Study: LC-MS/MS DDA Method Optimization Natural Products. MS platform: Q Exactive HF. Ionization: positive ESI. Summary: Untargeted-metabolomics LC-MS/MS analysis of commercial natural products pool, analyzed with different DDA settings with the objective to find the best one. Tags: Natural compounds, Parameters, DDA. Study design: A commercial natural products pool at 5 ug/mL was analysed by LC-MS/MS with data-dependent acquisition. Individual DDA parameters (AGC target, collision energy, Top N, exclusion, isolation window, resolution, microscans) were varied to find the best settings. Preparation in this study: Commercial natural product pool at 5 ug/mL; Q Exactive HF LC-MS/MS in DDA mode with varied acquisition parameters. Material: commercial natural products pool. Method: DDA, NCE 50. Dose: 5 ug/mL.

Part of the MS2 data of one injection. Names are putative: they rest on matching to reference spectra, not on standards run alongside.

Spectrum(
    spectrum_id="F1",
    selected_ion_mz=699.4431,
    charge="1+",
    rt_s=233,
    ions={88.0762: (1000, "C4H10NO+"), 98.0969: (362, "C6H12N+"), 87.0446: (255, "C4H7O2+"), 116.0709: (234, "C5H10NO2+"), 58.0658: (192, "C3H8N+"), 174.1127: (185, "C8H16NO3+"), 142.1227: (144, "C8H16NO+"), 73.0529: 127, 59.0498: (112, "C3H7O+"), 100.0761: (108, "C5H10NO+"), 114.0917: (102, "C6H12NO+"), 115.0994: 98, 84.0813: (90, "C5H10N+"), 156.1020: (81, "C8H14NO2+"), 101.0841: 79, 132.1020: (60, "C6H14NO2+")}
)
[M+H]+ of C36H62N2O11; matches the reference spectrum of COC1C(O)CC(=O)OC(C)CC=CC=CC(OC2CCC(N(C)C)C(C)O2)C(C)CC(CC=O)C1OC1OC(C)C(O)C(N(C)C)C1O.

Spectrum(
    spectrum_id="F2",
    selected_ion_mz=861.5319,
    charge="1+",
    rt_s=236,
    ions={83.0497: (1000, "C5H7O+"), 88.0762: (843, "C4H10NO+"), 101.0601: (554, "C5H9O2+"), 98.0969: (435, "C6H12N+"), 174.1124: (315, "C8H16NO3+"), 116.0707: (252, "C5H10NO2+"), 142.1227: (199, "C8H16NO+"), 87.0446: (178, "C4H7O2+"), 114.0913: (125, "C6H12NO+"), 73.0526: 121, 100.0761: (107, "C5H10NO+"), 84.0814: (91, "C5H10N+"), 85.0290: (87, "C4H5O2+"), 156.1024: (84, "C8H14NO2+"), 132.1021: (81, "C6H14NO2+"), 115.0994: 74, 101.0839: 64, 218.8632: 57, 127.0757: (53, "C7H11O2+"), 81.0705: (45, "C6H9+")}
)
Composition C43H77N2O15+; not identified further. Confidence 1.00.

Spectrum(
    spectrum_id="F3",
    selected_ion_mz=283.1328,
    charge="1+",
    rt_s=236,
    ions={209.0962: (1000, "C15H13O+ loss of C3H6O2"), 195.1169: (240, "C15H15+ loss of C3H4O3"), 179.0856: (199, "C14H11+"), 181.1012: (168, "C14H13+"), 180.0935: (167, "C14H12+•"), 194.1091: (153, "C15H14+•"), 209.1300: 149, 193.1013: (145, "C15H13+ loss of C3H6O3"), 219.1166: (128, "C17H15+ loss of CH2O2 + H2O"), 204.0933: (125, "C16H12+•"), 165.0699: (112, "C13H9+"), 222.1039: (111, "C16H14O+•"), 167.0857: (97, "C13H11+"), 155.0856: (94, "C12H11+"), 206.1091: 92, 237.1273: (82, "C17H17O+ loss of CH2O2"), 143.0856: (81, "C11H11+"), 178.0777: 74, 195.0818: (70, "C14H11O+ loss of C4H8O2"), 105.0703: (65, "C8H9+"), 223.1115: (65, "C16H15O+ loss of C2H4O2"), 169.1011: (64, "C13H13+"), 95.0495: (59, "C6H7O+"), 191.0857: (53, "C15H11+ loss of C3H8O3"), 166.0778: 52, 131.0858: (51, "C10H11+"), 129.0701: (49, "C10H9+")}
)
Composition C18H19O3+; not identified further. Confidence 1.00.
Possible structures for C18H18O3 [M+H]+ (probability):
C=C1C2OC(=O)C3c4c(C)cccc4C4CCC1(O)CC243 0.10
Cc1ccc2c3c1C1OC4C5OC(=O)C(CC2)(C4C)C3C15 (in silico) 0.04
other 0.86

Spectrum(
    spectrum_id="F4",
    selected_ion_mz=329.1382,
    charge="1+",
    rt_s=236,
    ions={193.1013: (1000, "C15H13+"), 180.0934: (633, "C14H12+•"), 179.0857: (477, "C14H11+"), 209.0964: (468, "C15H13O+"), 95.0496: (449, "C6H7O+"), 221.1325: (432, "C17H17+"), 206.1090: (381, "C16H14+•"), 155.0856: (313, "C12H11+"), 192.0936: (273, "C15H12+•"), 178.0778: (272, "C14H10+•"), 195.1169: (251, "C15H15+"), 209.1318: 240, 143.0857: (226, "C11H11+"), 181.1013: (172, "C14H13+"), 165.0698: (163, "C13H9+"), 219.1171: (163, "C17H15+"), 169.1010: (155, "C13H13+"), 237.1277: (149, "C17H17O+ loss of C2H4O4"), 211.1116: (139, "C15H15O+"), 167.0856: (134, "C13H11+"), 265.1226: (130, "C18H17O2+ loss of CH2O2 + H2O"), 129.0699: (130, "C10H9+"), 131.0857: (130, "C10H11+"), 79.0548: (118, "C6H7+"), 194.1092: (115, "C15H14+•"), 105.0703: (112, "C8H9+"), 157.1014: (108, "C12H13+"), 196.0882: (107, "C14H12O+•")}
)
Likely formula C19H20O5 ([M+H]+, ion C19H21O5+). Confidence 0.90.
Possible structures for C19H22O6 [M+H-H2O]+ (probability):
Gibberellic acid, C=C1CC23CC1(O)CCC2C12C=CC(O)C(C)(C(=O)O1)C2C3C(=O)O 0.09
Gibberellin A30, C=C1CC23CC1C(O)CC2C12C=CC(O)C(C)(C(=O)O1)C2C3C(=O)O 0.06
other 0.85

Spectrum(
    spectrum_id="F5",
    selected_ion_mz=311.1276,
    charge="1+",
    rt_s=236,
    ions={111.0443: (1000, "C6H7O2+"), 131.0856: (536, "C10H11+"), 95.0496: (328, "C6H7O+"), 159.0805: (298, "C11H11O+"), 155.0855: (198, "C12H11+"), 209.0966: (187, "C15H13O+"), 129.0701: (182, "C10H9+"), 179.0856: (174, "C14H11+"), 311.1274: (167, "C19H19O4+ precursor"), 180.0934: (153, "C14H12+•"), 193.1012: (142, "C15H13+"), 195.1167: (142, "C15H15+"), 145.1011: (142, "C11H13+"), 143.0855: (141, "C11H11+"), 181.1012: (139, "C14H13+"), 194.1087: (133, "C15H14+•"), 265.1219: (130, "C18H17O2+ loss of CH2O2"), 167.0853: (120, "C13H11+"), 173.0961: (120, "C12H13O+"), 105.0702: (117, "C8H9+"), 91.0548: (110, "C7H7+"), 206.1091: (110, "C16H14+•"), 145.0650: (109, "C10H9O+"), 165.0697: (108, "C13H9+"), 204.0934: (101, "C16H12+•"), 117.0701: (96, "C9H9+"), 219.1172: (91, "C17H15+ loss of C2H4O4"), 209.1318: 83}
)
Putatively Gibberellic acid (C19H22O6, [M+H-2H2O]+): C=C1CC23CC1(O)CCC2C12C=CC(O)C(C)(C(=O)O1)C2C3C(=O)O A positional isomer or stereoisomer could give the same spectrum. Compound class: Lipids and lipid-like molecules > Prenol lipids.

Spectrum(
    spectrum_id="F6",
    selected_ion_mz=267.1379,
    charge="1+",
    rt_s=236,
    ions={206.1091: (1000, "C16H14+•"), 193.1013: (535, "C15H13+ loss of C3H6O2"), 221.1325: (528, "C17H17+ loss of CH2O2"), 179.0856: (430, "C14H11+ loss of C4H8O2"), 192.0933: (372, "C15H12+•"), 155.0856: (174, "C12H11+"), 181.1015: (159, "C14H13+ loss of C4H6O2"), 180.0935: (135, "C14H12+•"), 129.0701: (123, "C10H9+"), 178.0777: (113, "C14H10+•"), 105.0705: (107, "C8H9+"), 208.1246: (101, "C16H16+•"), 165.0695: (92, "C13H9+"), 166.0779: 91, 191.0857: (91, "C15H11+ loss of C3H8O2"), 143.0855: (88, "C11H11+"), 194.1093: 79, 169.1015: (76, "C13H13+ loss of C5H6O2"), 91.0546: (73, "C7H7+"), 131.0857: (72, "C10H11+"), 167.0848: 67, 95.0495: (58, "C6H7O+"), 207.1166: (56, "C16H15+ loss of C2H4O2"), 195.1167: (53, "C15H15+ loss of C3H4O2"), 205.1011: (51, "C16H13+ loss of C2H6O2"), 93.0702: (46, "C7H9+"), 79.0545: (45, "C6H7+")}
)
Composition C18H19O2+; not identified further. Confidence 1.00.

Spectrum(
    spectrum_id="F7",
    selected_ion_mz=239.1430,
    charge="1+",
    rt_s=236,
    ions={180.0934: (1000, "C14H12+•"), 193.1013: (752, "C15H13+ loss of C2H6O"), 178.0778: (658, "C14H10+•"), 179.0856: (537, "C14H11+ loss of C3H8O"), 206.1090: (443, "C16H14+•"), 155.0855: (365, "C12H11+ loss of C5H8O"), 192.0933: (364, "C15H12+•"), 165.0698: (229, "C13H9+ loss of C4H10O"), 191.0857: (212, "C15H11+ loss of C2H8O"), 221.1329: (146, "C17H17+ loss of H2O"), 95.0494: (124, "C6H7O+"), 205.1010: (107, "C16H13+ loss of CH6O"), 169.1014: (106, "C13H13+ loss of C4H6O"), 143.0858: (98, "C11H11+ loss of C6H8O"), 79.0549: (85, "C6H7+"), 219.0645: 68, 105.0703: (64, "C8H9+"), 129.0702: (54, "C10H9+"), 55.0550: (51, "C4H7+"), 197.1328: (49, "C15H17+ loss of C2H2O"), 195.1171: (46, "C15H15+ loss of C2H4O"), 156.0938: 45, 167.0857: (45, "C13H11+ loss of C4H8O"), 81.0705: (45, "C6H9+"), 181.1012: (43, "C14H13+ loss of C3H6O"), 203.8836: 42, 83.0498: (41, "C5H7O+"), 157.1013: (40, "C12H13+ loss of C5H6O")}
)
Composition C17H19O+; not identified further. Confidence 1.00.

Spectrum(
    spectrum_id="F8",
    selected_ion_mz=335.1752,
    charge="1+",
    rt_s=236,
    ions={121.0888: (1000, "C8H11N+•"), 303.1491: (691, "C20H19N2O+ loss of CH4O"), 275.1540: (395, "C19H19N2+ loss of C2H4O2"), 183.0679: (244, "C12H9NO+•"), 156.0806: (143, "C11H10N+"), 120.0810: (142, "C8H10N+"), 273.1376: 123, 260.1299: 114, 155.0733: (103, "C11H9N+•"), 247.1225: 81, 261.1382: (78, "C18H17N2+ loss of C3H6O2"), 134.0968: (58, "C9H12N+"), 215.0950: 57, 130.0657: (43, "C9H8N+"), 246.1170: 42, 180.0810: (40, "C13H10N+")}
)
Composition C21H23N2O2+; not identified further. Confidence 1.00.
Possible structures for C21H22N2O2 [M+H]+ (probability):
C=CC12C=CCN3CCC4(C(=C(C(=O)OC)C1)Nc1ccccc14)C32 0.14
other 0.86

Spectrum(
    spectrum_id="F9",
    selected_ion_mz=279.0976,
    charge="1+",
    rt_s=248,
    ions={136.0394: (1000, "C7H6NO2+"), 191.0816: (137, "C10H11N2O2+ loss of C3H4O3"), 251.1026: (126, "C12H15N2O4+ loss of CO"), 146.0237: 108, 154.0499: (96, "C7H8NO3+"), 116.0709: (73, "C5H10NO2+"), 126.0552: (58, "C6H8NO2+"), 88.0762: 47, 56.0502: (45, "C3H6N+")}
)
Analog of methyl 2-[(3-formamido-2-hydroxybenzoyl)amino]-3-hydroxybutanoate (COC(=O)C(NC(=O)c1cccc(NC=O)c1O)C(C)O); mass difference -18.0106, -H2O. That gives C13H15N2O5+. The link is tentative.

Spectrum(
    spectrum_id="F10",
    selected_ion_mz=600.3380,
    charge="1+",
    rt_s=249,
    ions={88.0763: (1000, "C4H10NO+"), 98.0969: (274, "C6H12N+"), 87.0447: (241, "C4H7O2+"), 58.0657: (188, "C3H8N+"), 116.0709: (187, "C5H10NO2+"), 174.1127: (152, "C8H16NO3+"), 73.0529: 125, 114.0916: (114, "C6H12NO+"), 59.0499: (99, "C3H7O+"), 100.0761: (87, "C5H10NO+"), 115.0993: 67, 84.0813: (59, "C5H10N+"), 101.0841: 50, 132.1021: (45, "C6H14NO2+")}
)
Likely formula C30H49NO11 ([M+H]+, ion C30H50NO11+). Likely class: Organooxygen compounds. Confidence 0.93.

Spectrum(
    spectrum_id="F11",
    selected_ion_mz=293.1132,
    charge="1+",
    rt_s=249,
    ions={160.0394: (1000, "C9H6NO2+"), 136.0396: (677, "C7H6NO2+"), 251.1029: (210, "C12H15N2O4+ loss of C2H2O"), 144.0811: (99, "C10H10N+"), 215.0824: (94, "C12H11N2O2+ loss of C2H6O3"), 191.0823: (91, "C10H11N2O2+"), 116.0708: (90, "C5H10NO2+"), 132.0450: (68, "C8H6NO+"), 154.0505: (63, "C7H8NO3+"), 222.9164: 55, 56.0501: (51, "C3H6N+"), 122.0966: (47, "C8H12N+"), 275.1022: 45, 149.0234: (42, "C8H5O3+")}
)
Composition C14H17N2O5+; not identified further. Confidence 0.97.

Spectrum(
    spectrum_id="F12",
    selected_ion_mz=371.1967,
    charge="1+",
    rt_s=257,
    ions={353.1860: (1000, "C21H25N2O3+ loss of H2O"), 160.0759: (273, "C10H10NO+"), 132.0806: (100, "C9H10N+"), 144.0804: (72, "C10H10N+"), 184.0991: 55, 354.1924: 49, 210.1122: (48, "C11H16NO3+"), 223.1227: (43, "C15H15N2+")}
)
Likely formula C21H26N2O4 ([M+H]+, ion C21H27N2O4+). Likely class: Yohimbine alkaloids. Confidence 0.95.
Possible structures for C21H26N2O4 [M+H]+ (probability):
COC(=O)C1C(O)CCC2CN3CCC4(O)C(=Nc5ccccc54)C3CC21 0.27
COC(=O)C1C(O)CCC2CN3CCc4c(n(O)c5ccccc45)C3CC21 0.09
Yohimbine beta-N-oxide, COC(=O)C1C(O)CCC2C[N+]3([O-])CCc4c([nH]c5ccccc45)C3CC21 0.04
other 0.60

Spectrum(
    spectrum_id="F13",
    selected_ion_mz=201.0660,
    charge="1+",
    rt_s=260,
    ions={118.0655: (1000, "C8H8N+ loss of C3HNO2"), 145.0762: (441, "C9H9N2+ loss of C2O2"), 146.0602: (278, "C9H8NO+ loss of C2HNO"), 91.0548: (267, "C7H7+"), 67.0298: (57, "C3H3N2+"), 55.9351: 41, 119.0498: (40, "C8H7O+ loss of C3H2N2O")}
)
Composition C11H9N2O2+; not identified further. Confidence 1.00.

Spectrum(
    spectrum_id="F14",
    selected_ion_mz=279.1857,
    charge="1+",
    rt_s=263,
    ions={144.0809: (1000, "C10H10N+"), 79.0548: (560, "C6H7+"), 107.0859: (242, "C8H11+"), 219.1043: (145, "C16H13N+•"), 248.1433: (92, "C18H18N+ loss of CH5N"), 119.0857: (45, "C9H11+")}
)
Likely formula C19H22N2 ([M+H]+, ion C19H23N2+). Confidence 0.90.
Possible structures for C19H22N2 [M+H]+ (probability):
CCC1=CC2CC3c4[nH]c5ccccc5c4CCN(C2)C13 0.33
CCC12C=CC3C(C1)c1[nH]c4ccccc4c1CCN3C2 0.06
CC1=CCC2C(C1)CN1CCc3c([nH]c4ccccc34)C21 0.05
CCC1=CC2CCC1N1CCc3c([nH]c4ccccc34)C21 (in silico) 0.03
other 0.53

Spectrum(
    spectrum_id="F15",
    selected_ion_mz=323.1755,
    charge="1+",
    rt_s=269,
    ions={170.0601: (1000, "C11H8NO+"), 188.0706: (870, "C11H10NO2+"), 122.0967: (228, "C8H12N+"), 142.0651: (157, "C10H8N+"), 115.0546: (135, "C9H7+"), 291.1490: (125, "C19H19N2O+ loss of CH4O"), 202.0863: (68, "C12H12NO2+")}
)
Likely formula C20H22N2O2 ([M+H]+, ion C20H23N2O2+). Confidence 0.98.
Possible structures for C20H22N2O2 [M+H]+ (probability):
Akuammicine, CC=C1CN2CCC34C(=C(C(=O)OC)C1CC23)Nc1ccccc14 0.38
other 0.62

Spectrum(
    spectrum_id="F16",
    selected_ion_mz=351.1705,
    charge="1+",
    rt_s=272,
    ions={168.0808: (1000, "C12H10N+"), 196.0757: (195, "C13H10NO+"), 144.0811: (154, "C10H10N+"), 216.8901: 100, 167.0727: 49}
)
Composition C21H23N2O3+; not identified further. Confidence 1.00.
Possible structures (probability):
Mitraphylline, COC(=O)C1=COC(C)C2CN3CCC4(C(=O)Nc5ccccc54)C3CC12 as [M+H-H2O]+ 0.17
COC(=O)C1=C2Nc3ccccc3C23CCN2CC=CC(C(C)=O)(C1)C23 as [M+H]+ 0.05
COC(=O)C1=C2Nc3ccccc3C23CCN2CC(=O)C=C(C)C(C1)C23 as [M+H]+ 0.03
other 0.75

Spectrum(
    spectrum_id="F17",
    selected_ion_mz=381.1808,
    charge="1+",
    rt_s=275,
    ions={168.0808: (1000, "C12H10N+"), 122.0967: (428, "C8H12N+"), 93.0704: (410, "C7H9+"), 196.0758: (156, "C13H10NO+"), 167.0729: 67, 81.0704: (61, "C6H9+"), 91.0548: (41, "C7H7+")}
)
Likely formula C22H24N2O4 ([M+H]+, ion C22H25N2O4+). Confidence 0.83.

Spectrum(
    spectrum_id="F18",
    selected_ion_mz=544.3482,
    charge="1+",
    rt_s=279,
    ions={88.0762: (1000, "C4H10NO+"), 87.0446: (301, "C4H7O2+"), 98.0969: (252, "C6H12N+"), 116.0709: (245, "C5H10NO2+"), 58.0658: (222, "C3H8N+"), 174.1126: (148, "C8H16NO3+"), 59.0499: (127, "C3H7O+"), 73.0528: 112, 114.0917: (111, "C6H12NO+"), 100.0760: (100, "C5H10NO+"), 115.0996: 76, 217.0179: 72, 86.0606: (71, "C4H8NO+"), 101.0836: 69, 156.1020: (66, "C8H14NO2+"), 84.0815: (62, "C5H10N+"), 346.0483: 59, 132.1017: (47, "C6H14NO2+")}
)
Likely formula C28H49NO9 ([M+H]+, ion C28H50NO9+). Likely class: Organooxygen compounds. Confidence 0.91.

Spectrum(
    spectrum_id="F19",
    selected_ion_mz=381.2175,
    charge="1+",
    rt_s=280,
    ions={144.0809: (1000, "C10H10N+"), 93.0704: (504, "C7H9+"), 168.0813: (232, "C12H10N+"), 122.0967: (138, "C8H12N+"), 248.1430: (125, "C18H18N+"), 132.0812: (79, "C9H10N+"), 133.0656: (63, "C9H9O+"), 91.0547: (60, "C7H7+"), 196.0755: (55, "C13H10NO+"), 219.1042: 52, 52.0415: 41}
)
Likely formula C23H28N2O3 ([M+H]+, ion C23H29N2O3+). Confidence 0.92.

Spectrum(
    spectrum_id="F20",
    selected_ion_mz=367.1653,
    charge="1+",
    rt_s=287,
    ions={120.0810: (1000, "C8H10N+"), 160.0759: (279, "C10H10NO+"), 220.0971: (213, "C12H14NO3+"), 162.0913: (201, "C10H12NO+"), 130.0653: (191, "C9H8N+"), 150.0916: (147, "C9H12NO+"), 132.0808: (123, "C9H10N+"), 174.0555: (75, "C10H8NO2+"), 148.0759: (63, "C9H10NO+"), 190.0865: (47, "C11H12NO2+"), 91.0548: (46, "C7H7+"), 192.1023: (45, "C11H14NO2+"), 93.0701: (40, "C7H9+")}
)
Composition C21H23N2O4+; not identified further. Confidence 0.99.

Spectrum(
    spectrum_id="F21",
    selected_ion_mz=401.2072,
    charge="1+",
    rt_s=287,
    ions={144.0809: (1000, "C10H10N+"), 225.1387: (844, "C15H17N2+"), 309.1591: 415, 138.0916: (260, "C8H12NO+"), 182.0972: (207, "C13H12N+"), 168.0807: (135, "C12H10N+"), 171.0920: (132, "C11H11N2+"), 340.1412: 130, 210.0910: (119, "C14H12NO+"), 221.1063: 112, 196.1121: (101, "C14H14N+"), 170.0597: (99, "C11H8NO+"), 156.0808: (99, "C11H10N+"), 369.1808: (97, "C21H25N2O4+ loss of CH4O"), 209.1069: (96, "C14H13N2+"), 130.0655: (90, "C9H8N+"), 160.0757: (90, "C10H10NO+"), 110.0966: (86, "C7H12N+"), 194.0960: (84, "C14H12N+"), 122.0965: (78, "C8H12N+"), 184.1122: (74, "C13H14N+"), 197.1075: (74, "C13H13N2+"), 208.0750: 72, 180.0804: (69, "C13H10N+"), 239.1177: (66, "C15H15N2O+"), 210.1141: 65, 112.0758: (63, "C6H10NO+"), 93.0705: (53, "C7H9+")}
)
Likely formula C22H28N2O5 ([M+H]+, ion C22H29N2O5+). Confidence 0.99.

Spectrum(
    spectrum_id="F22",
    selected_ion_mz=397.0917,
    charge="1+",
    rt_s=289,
    ions={346.0471: 1000, 306.0522: (510, "C18H10O5+•"), 321.0757: (240, "C19H13O5+ loss of C2H4O3"), 135.0442: (163, "C8H7O2+"), 287.0701: (117, "C19H11O3+"), 121.0650: (103, "C8H9O+"), 290.0573: 80, 303.0648: 60, 145.0285: (56, "C9H5O2+"), 275.0703: (55, "C18H11O3+"), 318.0525: 54, 247.0755: (49, "C17H11O2+"), 315.0652: (48, "C20H11O4+ loss of CH6O4")}
)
Likely formula C21H16O8 ([M+H]+, ion C21H17O8+). Likely class: Naphthacenes. Confidence 0.97.
Possible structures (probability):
COc1cccc2c1C(=O)c1c(O)c3c(c(O)c1C2=O)C=C(C(=O)CO)CC3O as [M+H]+ 0.09
Adriamycinone, COc1cccc2c1C(=O)c1c(O)c3c(c(O)c1C2=O)CC(O)(C(=O)CO)CC3O as [M+H-H2O]+ 0.05
COc1cccc2c1C(=O)c1c(O)c3c(c(O)c1C2=O)CC1(CC3O)OCC1=O as [M+H]+ 0.05
COc1cccc2c1C(=O)c1c(cc3c(c1O)C(O)=CC(O)(C(=O)CO)C3)C2=O as [M+H]+ 0.04
other 0.77
